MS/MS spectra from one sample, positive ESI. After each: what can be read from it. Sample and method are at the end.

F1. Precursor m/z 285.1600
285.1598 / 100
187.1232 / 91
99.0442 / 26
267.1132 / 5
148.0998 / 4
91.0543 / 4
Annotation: Likely formula C17H20N2O2 ([M+H]+, ion C17H21N2O2+). Eluted at 492 s.
Peak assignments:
- 285.1598 = C17H21N2O2+ (precursor)
- 187.1232 = C12H15N2+ (loss of C5H6O2)
- 99.0442 = C5H7O2+ (loss of C12H14N2)
- 91.0543 = C7H7+ (loss of C10H14N2O2)

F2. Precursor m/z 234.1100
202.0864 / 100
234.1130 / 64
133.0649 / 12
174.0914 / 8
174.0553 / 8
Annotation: No annotation. Eluted at 476 s.

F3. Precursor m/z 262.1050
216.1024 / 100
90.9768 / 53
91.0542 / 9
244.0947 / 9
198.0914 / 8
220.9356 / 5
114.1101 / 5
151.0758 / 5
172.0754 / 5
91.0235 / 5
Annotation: No confident match or formula. Eluted at 460 s.

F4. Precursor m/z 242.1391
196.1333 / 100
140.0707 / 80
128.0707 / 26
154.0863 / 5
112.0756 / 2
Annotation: Likely formula C12H19NO4 ([M+H]+, ion C12H20NO4+). Likely class: Carboxylic acids and derivatives. Eluted at 456 s.
Candidates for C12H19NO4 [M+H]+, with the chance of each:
- 2-(3-ethyl-4-hydroxy-5-oxo-2H-pyrrol-1-yl)hexanoic acid, CCCCC(C(=O)O)N1CC(CC)=C(O)C1=O (0.05)
- 4-methyl-2-(4-methyl-2,6-dioxopiperidin-1-yl)pentanoic acid, CC(C)CC(C(=O)O)N1C(=O)CC(C)CC1=O (0.05)
- 2-(2,7-dioxoazepan-1-yl)-3-methylpentanoic acid, CCC(C)C(C(=O)O)N1C(=O)CCCCC1=O (0.04)
- CC(=O)C1CCC(=O)N1C(CC(C)C)C(=O)O (in silico) (0.04)
- other (0.82)
Peak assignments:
- 196.1333 = C11H18NO2+ (loss of CH2O2)
- 154.0863 = C8H12NO2+ (loss of C4H8O2)
- 140.0707 = C7H10NO2+ (loss of C5H10O2)
- 128.0707 = C6H10NO2+ (loss of C6H10O2)

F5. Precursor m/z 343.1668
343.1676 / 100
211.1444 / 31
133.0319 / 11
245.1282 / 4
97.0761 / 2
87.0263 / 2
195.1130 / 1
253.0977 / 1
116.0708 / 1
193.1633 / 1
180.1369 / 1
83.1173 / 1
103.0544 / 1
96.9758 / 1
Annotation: No confident match or formula. Eluted at 444 s.

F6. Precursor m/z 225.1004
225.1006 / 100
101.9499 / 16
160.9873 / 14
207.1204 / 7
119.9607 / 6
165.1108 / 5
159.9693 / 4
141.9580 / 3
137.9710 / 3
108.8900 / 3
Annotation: No annotation. Eluted at 491 s.

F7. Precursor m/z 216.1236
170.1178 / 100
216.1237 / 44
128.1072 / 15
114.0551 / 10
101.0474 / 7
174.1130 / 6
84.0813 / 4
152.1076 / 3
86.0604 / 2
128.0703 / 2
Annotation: Likely formula C10H17NO4 ([M+H]+, ion C10H18NO4+). Likely class: Carboxylic acids and derivatives. Eluted at 460 s.
Peak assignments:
- 216.1237 = C10H18NO4+ (precursor)
- 174.1130 = C8H16NO3+ (loss of C2H2O)
- 170.1178 = C9H16NO2+ (loss of CH2O2)
- 128.1072 = C7H14NO+ (loss of C3H4O3)
- 114.0551 = C5H8NO2+ (loss of C5H10O2)

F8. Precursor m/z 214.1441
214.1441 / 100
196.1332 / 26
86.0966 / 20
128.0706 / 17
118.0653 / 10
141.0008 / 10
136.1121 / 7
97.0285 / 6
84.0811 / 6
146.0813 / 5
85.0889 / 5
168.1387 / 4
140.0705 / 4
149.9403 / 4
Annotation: Likely formula C11H19NO3 ([M+H]+, ion C11H20NO3+). Eluted at 475 s.
Peak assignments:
- 214.1441 = C11H20NO3+ (precursor)
- 196.1332 = C11H18NO2+ (loss of H2O)
- 168.1387 = C10H18NO+ (loss of CH2O2)
- 146.0813 = C6H12NO3+ (loss of C5H8)
- 140.0705 = C7H10NO2+ (loss of C4H10O)
- 136.1121 = C9H14N+ (loss of C2H6O3)
- 128.0706 = C6H10NO2+ (loss of C5H10O)
- 118.0653 = C8H8N+ (loss of C3H12O3)
- 97.0285 = C5H5O2+ (loss of C6H15NO)
- 86.0966 = C5H12N+ (loss of C6H8O3)
- 84.0811 = C5H10N+ (loss of C6H10O3)

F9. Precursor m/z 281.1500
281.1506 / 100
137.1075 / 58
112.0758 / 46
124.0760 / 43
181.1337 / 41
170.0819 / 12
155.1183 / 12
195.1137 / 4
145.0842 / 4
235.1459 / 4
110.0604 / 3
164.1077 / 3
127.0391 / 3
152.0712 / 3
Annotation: The ion is C14H21N2O4+. This ion alone may not settle the call. Eluted at 466 s.
Peak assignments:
- 281.1506 = C14H21N2O4+ (precursor)
- 195.1137 = C10H15N2O2+ (loss of C4H6O2)
- 181.1337 = C10H17N2O+ (loss of C4H4O3)
- 170.0819 = C8H12NO3+ (loss of C6H9NO)
- 164.1077 = C10H14NO+ (loss of C4H7NO3)
- 155.1183 = C8H15N2O+ (loss of C6H6O3)
- 152.0712 = C8H10NO2+ (loss of C6H11NO2)
- 137.1075 = C8H13N2+ (loss of C6H8O4)
- 127.0391 = C6H7O3+ (loss of C8H14N2O)
- 124.0760 = C7H10NO+ (loss of C7H11NO3)
- 112.0758 = C6H10NO+ (loss of C8H11NO3)
- 110.0604 = C6H8NO+ (loss of C8H13NO3)

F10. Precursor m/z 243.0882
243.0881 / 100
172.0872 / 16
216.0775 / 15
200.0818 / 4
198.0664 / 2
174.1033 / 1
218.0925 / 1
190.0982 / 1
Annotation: Neutral formula C12H10N4O2 ([M+H]+); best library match lumichrome, SMILES Cc1cc2nc3[nH]c(=O)[nH]c(=O)c3nc2cc1C. Class: Organoheterocyclic compounds / Pteridines and derivatives. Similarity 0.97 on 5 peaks. Eluted at 482 s.
Peak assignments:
- 243.0881 = C12H11N4O2+ (precursor)
- 216.0775 = C11H10N3O2+ (loss of HCN)
- 200.0818 = C11H10N3O+ (loss of HNCO)
- 198.0664 = C11H8N3O+ (loss of CH3NO)
- 172.0872 = C10H10N3+ (loss of C2HNO2)

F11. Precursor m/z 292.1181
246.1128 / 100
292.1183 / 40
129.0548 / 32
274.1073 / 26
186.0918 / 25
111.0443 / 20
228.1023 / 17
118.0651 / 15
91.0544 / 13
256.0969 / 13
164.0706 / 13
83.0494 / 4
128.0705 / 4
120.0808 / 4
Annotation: The ion is C15H18NO5+. Eluted at 459 s.
Peak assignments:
- 292.1183 = C15H18NO5+ (precursor)
- 274.1073 = C15H16NO4+ (loss of H2O)
- 256.0969 = C15H14NO3+ (loss of 2 H2O)
- 246.1128 = C14H16NO3+ (loss of CH2O2)
- 228.1023 = C14H14NO2+ (loss of CH2O2 + H2O)
- 186.0918 = C12H12NO+ (loss of C3H6O4)
- 164.0706 = C9H10NO2+ (loss of C6H8O3)
- 129.0548 = C6H9O3+ (loss of C9H9NO2)
- 118.0651 = C8H8N+ (loss of C7H10O5)
- 111.0443 = C6H7O2+ (loss of C9H11NO3)
- 91.0544 = C7H7+
- 83.0494 = C5H7O+

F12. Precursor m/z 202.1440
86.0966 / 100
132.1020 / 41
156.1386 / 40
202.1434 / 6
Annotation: Likely formula C10H19NO3 ([M+H]+, ion C10H20NO3+). Likely class: Carboxylic acids and derivatives. Eluted at 478 s.
Peak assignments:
- 202.1434 = C10H20NO3+ (precursor)
- 156.1386 = C9H18NO+ (loss of CH2O2)
- 132.1020 = C6H14NO2+ (loss of C4H6O)
- 86.0966 = C5H12N+ (loss of C5H8O3)

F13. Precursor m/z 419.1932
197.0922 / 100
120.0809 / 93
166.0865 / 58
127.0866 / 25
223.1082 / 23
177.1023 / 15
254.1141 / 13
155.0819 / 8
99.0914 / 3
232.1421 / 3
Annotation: Likely formula C20H26N4O6 ([M+H]+, ion C20H27N4O6+). Eluted at 454 s.
Peak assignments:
- 254.1141 = C11H16N3O4+ (loss of C9H11NO2)
- 223.1082 = C11H15N2O3+ (loss of C9H12N2O3)
- 197.0922 = C9H13N2O3+
- 177.1023 = C10H13N2O+
- 166.0865 = C9H12NO2+
- 155.0819 = C7H11N2O2+
- 127.0866 = C6H11N2O+
- 120.0809 = C8H10N+

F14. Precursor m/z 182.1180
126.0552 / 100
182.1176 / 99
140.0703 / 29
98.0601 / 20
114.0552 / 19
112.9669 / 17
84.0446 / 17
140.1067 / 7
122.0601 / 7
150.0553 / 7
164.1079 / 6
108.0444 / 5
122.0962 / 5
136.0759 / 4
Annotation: Likely formula C10H15NO2 ([M+H]+, ion C10H16NO2+). Eluted at 462 s.
Peak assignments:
- 182.1176 = C10H16NO2+ (precursor)
- 164.1079 = C10H14NO+ (loss of H2O)
- 140.1067 = C8H14NO+ (loss of C2H2O)
- 140.0703 = C7H10NO2+ (loss of C3H6)
- 126.0552 = C6H8NO2+ (loss of C4H8)
- 122.0962 = C8H12N+ (loss of C2H4O2)
- 122.0601 = C7H8NO+ (loss of C3H8O)
- 114.0552 = C5H8NO2+ (loss of C5H8)
- 108.0444 = C6H6NO+ (loss of C4H10O)
- 98.0601 = C5H8NO+ (loss of C5H8O)
- 84.0446 = C4H6NO+ (loss of C6H10O)

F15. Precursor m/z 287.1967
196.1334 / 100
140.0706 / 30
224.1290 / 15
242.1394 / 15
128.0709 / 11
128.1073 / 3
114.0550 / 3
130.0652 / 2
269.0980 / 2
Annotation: The ion is C14H27N2O4+. Eluted at 457 s.
Peak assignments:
- 242.1394 = C12H20NO4+ (loss of C2H7N)
- 224.1290 = C12H18NO3+ (loss of C2H9NO)
- 196.1334 = C11H18NO2+ (loss of C3H9NO2)
- 140.0706 = C7H10NO2+ (loss of C7H17NO2)
- 128.0709 = C6H10NO2+ (loss of C8H17NO2)

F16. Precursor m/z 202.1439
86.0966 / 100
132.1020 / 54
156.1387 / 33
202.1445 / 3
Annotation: Likely formula C10H19NO3 ([M+H]+, ion C10H20NO3+). Eluted at 486 s.
Peak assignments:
- 202.1445 = C10H20NO3+ (precursor)
- 156.1387 = C9H18NO+ (loss of CH2O2)
- 132.1020 = C6H14NO2+ (loss of C4H6O)
- 86.0966 = C5H12N+ (loss of C5H8O3)

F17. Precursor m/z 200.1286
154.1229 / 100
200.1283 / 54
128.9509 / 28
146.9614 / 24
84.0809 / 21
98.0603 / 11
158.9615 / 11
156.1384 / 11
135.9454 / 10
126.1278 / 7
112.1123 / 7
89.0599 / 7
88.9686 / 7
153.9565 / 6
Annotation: The ion is C10H18NO3+. Eluted at 456 s.
Peak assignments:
- 200.1283 = C10H18NO3+ (precursor)
- 156.1384 = C9H18NO+ (loss of CO2)
- 154.1229 = C9H16NO+ (loss of CH2O2)
- 126.1278 = C8H16N+ (loss of C2H2O3)
- 112.1123 = C7H14N+ (loss of C3H4O3)
- 98.0603 = C5H8NO+ (loss of C5H10O2)
- 89.0599 = C4H9O2+ (loss of C6H9NO)
- 84.0809 = C5H10N+ (loss of C5H8O3)

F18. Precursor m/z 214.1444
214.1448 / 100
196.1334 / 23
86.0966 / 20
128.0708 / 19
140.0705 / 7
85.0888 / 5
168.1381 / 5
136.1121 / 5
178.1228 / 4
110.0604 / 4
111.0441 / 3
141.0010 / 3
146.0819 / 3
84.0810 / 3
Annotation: Likely formula C11H19NO3 ([M+H]+, ion C11H20NO3+). Eluted at 491 s.
Peak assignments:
- 214.1448 = C11H20NO3+ (precursor)
- 196.1334 = C11H18NO2+ (loss of H2O)
- 178.1228 = C11H16NO+ (loss of 2 H2O)
- 168.1381 = C10H18NO+ (loss of CH2O2)
- 146.0819 = C6H12NO3+ (loss of C5H8)
- 140.0705 = C7H10NO2+ (loss of C4H10O)
- 136.1121 = C9H14N+ (loss of C2H6O3)
- 128.0708 = C6H10NO2+ (loss of C5H10O)
- 111.0441 = C6H7O2+ (loss of C5H13NO)
- 110.0604 = C6H8NO+ (loss of C5H12O2)
- 86.0966 = C5H12N+ (loss of C6H8O3)
- 84.0810 = C5H10N+ (loss of C6H10O3)

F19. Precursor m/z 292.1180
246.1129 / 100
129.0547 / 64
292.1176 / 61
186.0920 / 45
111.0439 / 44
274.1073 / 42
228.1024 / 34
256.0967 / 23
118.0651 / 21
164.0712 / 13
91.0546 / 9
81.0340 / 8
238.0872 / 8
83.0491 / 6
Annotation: The ion is C15H18NO5+. Eluted at 493 s.
Peak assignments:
- 292.1176 = C15H18NO5+ (precursor)
- 274.1073 = C15H16NO4+ (loss of H2O)
- 256.0967 = C15H14NO3+ (loss of 2 H2O)
- 246.1129 = C14H16NO3+ (loss of CH2O2)
- 238.0872 = C15H12NO2+ (loss of 3 H2O)
- 228.1024 = C14H14NO2+ (loss of CH2O2 + H2O)
- 186.0920 = C12H12NO+ (loss of C3H6O4)
- 164.0712 = C9H10NO2+ (loss of C6H8O3)
- 129.0547 = C6H9O3+ (loss of C9H9NO2)
- 118.0651 = C8H8N+ (loss of C7H10O5)
- 111.0439 = C6H7O2+ (loss of C9H11NO3)
- 91.0546 = C7H7+
- 83.0491 = C5H7O+
- 81.0340 = C5H5O+

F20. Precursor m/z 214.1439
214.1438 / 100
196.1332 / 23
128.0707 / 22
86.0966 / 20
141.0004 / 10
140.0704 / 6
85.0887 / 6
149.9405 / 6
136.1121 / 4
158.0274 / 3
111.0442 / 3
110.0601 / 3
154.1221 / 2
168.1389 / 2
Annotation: Likely formula C11H19NO3 ([M+H]+, ion C11H20NO3+). Eluted at 481 s.
Peak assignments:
- 214.1438 = C11H20NO3+ (precursor)
- 196.1332 = C11H18NO2+ (loss of H2O)
- 168.1389 = C10H18NO+ (loss of CH2O2)
- 154.1221 = C9H16NO+ (loss of C2H4O2)
- 140.0704 = C7H10NO2+ (loss of C4H10O)
- 136.1121 = C9H14N+ (loss of C2H6O3)
- 128.0707 = C6H10NO2+ (loss of C5H10O)
- 111.0442 = C6H7O2+ (loss of C5H13NO)
- 110.0601 = C6H8NO+ (loss of C5H12O2)
- 86.0966 = C5H12N+ (loss of C6H8O3)

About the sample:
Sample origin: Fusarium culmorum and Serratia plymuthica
Acquired on: Q-Exactive
Preparation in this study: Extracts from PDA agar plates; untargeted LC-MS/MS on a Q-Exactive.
Sample metadata: treatment: co-culture interaction zone; medium: PDA agar
Data set: Fusarium - Serratia Interaction
